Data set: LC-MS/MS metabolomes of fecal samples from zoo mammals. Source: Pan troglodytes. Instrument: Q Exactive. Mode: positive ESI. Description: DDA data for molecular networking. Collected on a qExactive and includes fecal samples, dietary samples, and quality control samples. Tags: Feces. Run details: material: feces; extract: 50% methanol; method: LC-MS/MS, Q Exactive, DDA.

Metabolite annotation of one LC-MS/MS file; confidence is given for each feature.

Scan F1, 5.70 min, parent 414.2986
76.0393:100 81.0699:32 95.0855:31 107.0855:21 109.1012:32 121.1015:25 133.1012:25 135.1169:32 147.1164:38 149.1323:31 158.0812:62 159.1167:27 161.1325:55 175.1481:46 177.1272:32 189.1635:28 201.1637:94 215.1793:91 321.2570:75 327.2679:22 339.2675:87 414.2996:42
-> Composition C26H40NO3+; not identified further. Likely class: Steroids and steroid derivatives. (p = 1.00).
Fragment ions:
- m/z 76.0393 C2H6NO2+
- m/z 81.0699 C6H9+
- m/z 95.0855 C7H11+
- m/z 107.0855 C8H11+
- m/z 109.1012 C8H13+
- m/z 121.1015 C9H13+
- m/z 133.1012 C10H13+
- m/z 135.1169 C10H15+
- m/z 147.1164 C11H15+
- m/z 149.1323 C11H17+
- m/z 158.0812 C7H12NO3+
- m/z 159.1167 C12H15+
- m/z 161.1325 C12H17+
- m/z 175.1481 C13H19+
- m/z 177.1272 C12H17O+
- m/z 189.1635 C14H21+
- m/z 201.1637 C15H21+
- m/z 215.1793 C16H23+
- m/z 321.2570 C24H33+ (C2H7NO3 lost)
- m/z 327.2679 C23H35O+ (C3H5NO2 lost)
- m/z 339.2675 C24H35O+ (C2H5NO2 lost)
- m/z 414.2996 precursor

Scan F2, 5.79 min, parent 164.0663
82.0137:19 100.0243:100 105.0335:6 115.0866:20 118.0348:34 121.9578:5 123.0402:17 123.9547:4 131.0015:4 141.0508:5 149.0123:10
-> Unknown.

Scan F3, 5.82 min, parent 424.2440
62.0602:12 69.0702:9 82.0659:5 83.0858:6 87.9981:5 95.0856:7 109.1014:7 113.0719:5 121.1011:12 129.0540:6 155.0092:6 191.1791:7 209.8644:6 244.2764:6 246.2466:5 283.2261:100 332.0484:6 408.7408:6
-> Fragments are those of a lysophosphatidylethanolamine. Mass fits LPE 14:1, C19H38NO7P, as [M+H]+.
Fragment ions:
- m/z 62.0602 C2H8NO+
- m/z 69.0702 C5H9+
- m/z 82.0659 C5H8N+
- m/z 83.0858 C6H11+
- m/z 95.0856 C7H11+
- m/z 109.1014 C8H13+
- m/z 121.1011 C9H13+
- m/z 129.0540 C6H9O3+
- m/z 191.1791 C14H23+
- m/z 283.2261 C17H31O3+

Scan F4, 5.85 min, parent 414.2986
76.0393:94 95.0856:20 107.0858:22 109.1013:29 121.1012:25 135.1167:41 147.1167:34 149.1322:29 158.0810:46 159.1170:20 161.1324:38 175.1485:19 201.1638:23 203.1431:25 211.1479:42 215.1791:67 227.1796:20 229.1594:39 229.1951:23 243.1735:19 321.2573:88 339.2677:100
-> No confident match or formula.

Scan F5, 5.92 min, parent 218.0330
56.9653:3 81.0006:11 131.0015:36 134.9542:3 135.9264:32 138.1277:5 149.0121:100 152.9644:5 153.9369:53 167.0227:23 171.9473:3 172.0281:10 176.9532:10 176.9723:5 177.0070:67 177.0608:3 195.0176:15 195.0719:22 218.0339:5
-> Not annotated.

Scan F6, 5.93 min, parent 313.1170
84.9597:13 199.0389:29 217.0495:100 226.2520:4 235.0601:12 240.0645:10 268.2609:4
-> Unassigned.

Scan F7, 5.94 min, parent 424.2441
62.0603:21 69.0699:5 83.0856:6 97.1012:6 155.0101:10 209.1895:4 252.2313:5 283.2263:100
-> Fragments are those of a lysophosphatidylethanolamine. Mass fits LPE 14:1, C19H38NO7P, as [M+H]+. The chain is known only by its carbons and double bonds.
Fragment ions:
- m/z 62.0603 C2H8NO+
- m/z 69.0699 C5H9+
- m/z 83.0856 C6H11+
- m/z 97.1012 C7H13+
- m/z 155.0101 C3H8O5P+
- m/z 209.1895 C14H25O+
- m/z 252.2313 C16H30NO+
- m/z 283.2263 C17H31O3+

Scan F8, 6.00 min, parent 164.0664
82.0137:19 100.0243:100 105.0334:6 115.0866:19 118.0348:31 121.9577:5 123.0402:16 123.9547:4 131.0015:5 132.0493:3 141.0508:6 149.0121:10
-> Not annotated.

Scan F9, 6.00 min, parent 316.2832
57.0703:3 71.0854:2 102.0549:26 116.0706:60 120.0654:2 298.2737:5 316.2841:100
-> Composition C18H38NO3+; not identified further. (p = 1.00).
Fragment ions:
- m/z 57.0703 C4H9+
- m/z 102.0549 C4H8NO2+
- m/z 116.0706 C5H10NO2+
- m/z 298.2737 C18H36NO2+ (H2O lost)
- m/z 316.2841 precursor

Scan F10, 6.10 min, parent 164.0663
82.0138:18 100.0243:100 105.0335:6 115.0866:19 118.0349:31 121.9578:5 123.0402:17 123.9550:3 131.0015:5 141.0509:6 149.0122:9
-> No confident match or formula.

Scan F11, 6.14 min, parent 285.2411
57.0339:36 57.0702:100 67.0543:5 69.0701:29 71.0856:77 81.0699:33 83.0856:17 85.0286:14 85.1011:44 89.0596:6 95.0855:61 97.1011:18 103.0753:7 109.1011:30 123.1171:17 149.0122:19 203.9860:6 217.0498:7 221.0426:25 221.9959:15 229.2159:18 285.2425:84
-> Composition C17H33O3+; not identified further. Likely class: Glycerolipids. (p = 1.00).
Fragment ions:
- m/z 57.0339 C3H5O+
- m/z 57.0702 C4H9+
- m/z 67.0543 C5H7+
- m/z 69.0701 C5H9+
- m/z 71.0856 C5H11+
- m/z 81.0699 C6H9+
- m/z 83.0856 C6H11+
- m/z 85.0286 C4H5O2+
- m/z 85.1011 C6H13+
- m/z 95.0855 C7H11+
- m/z 97.1011 C7H13+
- m/z 103.0753 C5H11O2+
- m/z 109.1011 C8H13+
- m/z 123.1171 C9H15+
- m/z 229.2159 C14H29O2+ (C3H4O lost)
- m/z 285.2425 precursor

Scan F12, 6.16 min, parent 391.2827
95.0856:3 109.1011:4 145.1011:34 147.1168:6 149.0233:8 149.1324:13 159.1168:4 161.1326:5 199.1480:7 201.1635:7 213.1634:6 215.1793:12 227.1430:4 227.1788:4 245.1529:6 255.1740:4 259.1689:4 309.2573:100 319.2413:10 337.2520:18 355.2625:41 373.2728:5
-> 12-Ketolithocholic acid, C24H38O4, [M+H]+, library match (level 2). SMILES CC(CCC(=O)O)C1CCC2C3CCC4CC(O)CCC4(C)C3CC(=O)C12C.
Fragment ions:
- m/z 95.0856 C7H11+
- m/z 109.1011 C8H13+
- m/z 145.1011 C11H13+
- m/z 147.1168 C11H15+
- m/z 149.1324 C11H17+
- m/z 159.1168 C12H15+
- m/z 161.1326 C12H17+
- m/z 199.1480 C15H19+
- m/z 201.1635 C15H21+
- m/z 213.1634 C16H21+
- m/z 215.1793 C16H23+
- m/z 227.1788 C17H23+
- m/z 245.1529 C16H21O2+
- m/z 259.1689 C17H23O2+
- m/z 309.2573 C23H33+ (CH6O4 lost)
- m/z 319.2413 C24H31+ (H8O4 lost)
- m/z 337.2520 C24H33O+ (3 H2O lost)
- m/z 355.2625 C24H35O2+ (2 H2O lost)
- m/z 373.2728 C24H37O3+ (H2O lost)

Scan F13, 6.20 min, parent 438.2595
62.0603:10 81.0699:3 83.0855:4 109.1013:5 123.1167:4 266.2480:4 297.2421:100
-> Lipid: LPE 15:1 (C20H40NO7P, [M+H]+).
Fragment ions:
- m/z 62.0603 C2H8NO+
- m/z 83.0855 C6H11+
- m/z 109.1013 C8H13+
- m/z 266.2480 C17H32NO+
- m/z 297.2421 C18H33O3+

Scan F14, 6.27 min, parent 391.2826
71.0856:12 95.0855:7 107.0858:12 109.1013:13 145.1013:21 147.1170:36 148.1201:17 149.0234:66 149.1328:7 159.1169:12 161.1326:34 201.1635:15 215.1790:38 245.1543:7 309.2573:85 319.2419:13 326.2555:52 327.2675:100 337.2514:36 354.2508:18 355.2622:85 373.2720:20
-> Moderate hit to 12-Ketolithocholic acid, CC(CCC(=O)O)C1CCC2C3CCC4CC(O)CCC4(C)C3CC(=O)C12C; C24H38O4 as [M+H]+. The formula is firmer than the structure.
Fragment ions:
- m/z 95.0855 C7H11+
- m/z 107.0858 C8H11+
- m/z 109.1013 C8H13+
- m/z 145.1013 C11H13+
- m/z 147.1170 C11H15+
- m/z 149.0234 C8H5O3+
- m/z 149.1328 C11H17+
- m/z 159.1169 C12H15+
- m/z 161.1326 C12H17+
- m/z 201.1635 C15H21+
- m/z 215.1790 C16H23+
- m/z 245.1543 C16H21O2+
- m/z 309.2573 C23H33+ (CH6O4 lost)
- m/z 319.2419 C24H31+ (H8O4 lost)
- m/z 327.2675 C23H35O+ (CH2O2 + H2O lost)
- m/z 337.2514 C24H33O+ (3 H2O lost)
- m/z 355.2622 C24H35O2+ (2 H2O lost)

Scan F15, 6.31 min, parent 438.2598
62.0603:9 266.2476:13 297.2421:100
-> Level 3: LPE 15:1 | C20H40NO7P | [M+H]+.
Fragment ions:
- m/z 62.0603 C2H8NO+
- m/z 266.2476 C17H32NO+
- m/z 297.2421 C18H33O3+

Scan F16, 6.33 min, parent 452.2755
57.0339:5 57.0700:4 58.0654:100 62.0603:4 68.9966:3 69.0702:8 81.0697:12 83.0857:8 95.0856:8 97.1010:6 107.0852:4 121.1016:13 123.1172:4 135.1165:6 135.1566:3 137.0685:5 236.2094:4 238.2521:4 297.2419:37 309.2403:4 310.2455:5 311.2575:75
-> LPE 16:1, C21H42NO7P, [M+H]+; lysophosphatidylethanolamine by its class-specific fragments.
Fragment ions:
- m/z 57.0339 C3H5O+
- m/z 58.0654 C3H8N+
- m/z 69.0702 C5H9+
- m/z 81.0697 C6H9+
- m/z 83.0857 C6H11+
- m/z 95.0856 C7H11+
- m/z 97.1010 C7H13+
- m/z 107.0852 C8H11+
- m/z 121.1016 C9H13+
- m/z 123.1172 C9H15+
- m/z 135.1165 C10H15+
- m/z 297.2419 C18H33O3+
- m/z 311.2575 C19H35O3+

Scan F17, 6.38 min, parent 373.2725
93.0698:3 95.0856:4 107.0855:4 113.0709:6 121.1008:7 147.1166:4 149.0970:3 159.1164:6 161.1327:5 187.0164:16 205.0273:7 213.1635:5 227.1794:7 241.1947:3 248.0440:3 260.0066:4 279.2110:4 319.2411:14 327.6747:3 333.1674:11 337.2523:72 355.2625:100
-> Composition C24H37O3+; not identified further. Likely class: Steroids and steroid derivatives. (p = 0.99).
Fragment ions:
- m/z 95.0856 C7H11+
- m/z 121.1008 C9H13+
- m/z 147.1166 C11H15+
- m/z 159.1164 C12H15+
- m/z 161.1327 C12H17+
- m/z 213.1635 C16H21+
- m/z 227.1794 C17H23+
- m/z 279.2110 C21H27+ (C3H10O3 lost)
- m/z 319.2411 C24H31+ (3 H2O lost)
- m/z 337.2523 C24H33O+ (2 H2O lost)
- m/z 355.2625 C24H35O2+ (H2O lost)

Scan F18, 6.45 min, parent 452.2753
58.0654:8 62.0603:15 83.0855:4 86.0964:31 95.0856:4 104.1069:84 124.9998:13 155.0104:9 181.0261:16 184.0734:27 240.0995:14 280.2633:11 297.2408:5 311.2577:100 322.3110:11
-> Composition C21H43NO7P+; not identified further. (p = 1.00).
Fragment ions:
- m/z 58.0654 C3H8N+
- m/z 62.0603 C2H8NO+
- m/z 83.0855 C6H11+
- m/z 86.0964 C5H12N+
- m/z 95.0856 C7H11+
- m/z 104.1069 C5H14NO+
- m/z 124.9998 C2H6O4P+
- m/z 155.0104 C3H8O5P+
- m/z 181.0261 C5H10O5P+
- m/z 184.0734 C5H15NO4P+
- m/z 240.0995 C8H19NO5P+
- m/z 280.2633 C18H34NO+
- m/z 311.2577 C19H35O3+

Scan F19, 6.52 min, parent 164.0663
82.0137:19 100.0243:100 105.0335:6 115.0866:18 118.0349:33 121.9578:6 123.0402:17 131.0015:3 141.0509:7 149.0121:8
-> No annotation.

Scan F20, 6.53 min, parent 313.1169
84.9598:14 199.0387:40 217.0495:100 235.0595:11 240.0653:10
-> Ion C17H17N2O4+; neutral C17H16N2O4, RDBE 11; structure open.
Fragment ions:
- m/z 199.0387 C12H7O3+
- m/z 217.0495 C12H9O4+ (C5H8N2 lost)
- m/z 240.0653 C14H10NO3+ (C3H7NO lost)

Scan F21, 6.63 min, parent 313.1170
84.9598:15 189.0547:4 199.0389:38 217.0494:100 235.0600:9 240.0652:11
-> Level 4: C17H16N2O4 | [M+H]+.
Fragment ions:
- m/z 199.0389 C12H7O3+
- m/z 217.0494 C12H9O4+ (C5H8N2 lost)
- m/z 240.0652 C14H10NO3+ (C3H7NO lost)

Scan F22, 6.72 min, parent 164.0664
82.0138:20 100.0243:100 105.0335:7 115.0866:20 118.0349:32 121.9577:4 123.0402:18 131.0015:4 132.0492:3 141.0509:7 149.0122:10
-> Not annotated.

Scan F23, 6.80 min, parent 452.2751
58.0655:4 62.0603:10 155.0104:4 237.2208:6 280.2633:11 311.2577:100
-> Level 3: LPE 16:1 | C21H42NO7P | [M+H]+.
Fragment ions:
- m/z 62.0603 C2H8NO+
- m/z 237.2208 C16H29O+
- m/z 280.2633 C18H34NO+
- m/z 311.2577 C19H35O3+

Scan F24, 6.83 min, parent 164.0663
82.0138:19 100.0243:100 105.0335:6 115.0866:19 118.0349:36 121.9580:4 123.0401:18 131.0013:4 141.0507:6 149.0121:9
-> Not annotated.

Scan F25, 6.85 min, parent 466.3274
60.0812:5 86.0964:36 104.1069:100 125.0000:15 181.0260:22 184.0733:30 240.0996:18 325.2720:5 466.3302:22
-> [M+H]+ of LPC O-15:1, C23H48NO6P. (p = 0.97).
Fragment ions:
- m/z 60.0812 C3H10N+
- m/z 86.0964 C5H12N+
- m/z 104.1069 C5H14NO+
- m/z 125.0000 C2H6O4P+
- m/z 181.0260 C5H10O5P+
- m/z 184.0733 C5H15NO4P+
- m/z 240.0996 C8H19NO5P+
- m/z 466.3302 precursor
